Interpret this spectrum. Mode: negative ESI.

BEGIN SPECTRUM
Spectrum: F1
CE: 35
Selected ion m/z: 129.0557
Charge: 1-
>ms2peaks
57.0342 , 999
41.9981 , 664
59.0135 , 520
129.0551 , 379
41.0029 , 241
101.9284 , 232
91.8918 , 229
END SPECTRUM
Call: The ion is C6H9O3-. tR 10.6 min.
Peak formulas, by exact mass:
  41.0029 = C2HO- (C4H8O2 lost)
  57.0342 = C3H5O- (C3H4O2 lost)
  59.0135 = C2H3O2- (C4H6O lost)
  129.0551 = precursor

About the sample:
Source: Homo sapiens
Mass spectrometer: Thermo Orbitrap Fusion Lumos Tribrid
Preparation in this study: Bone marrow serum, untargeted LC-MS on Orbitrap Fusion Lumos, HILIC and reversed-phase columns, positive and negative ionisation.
Treatment: CD19 CAR T cell therapy
Clinical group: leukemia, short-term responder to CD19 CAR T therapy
Material: bone marrow serum
Method: HILIC negative
Time: day 28 after CAR T infusion
Data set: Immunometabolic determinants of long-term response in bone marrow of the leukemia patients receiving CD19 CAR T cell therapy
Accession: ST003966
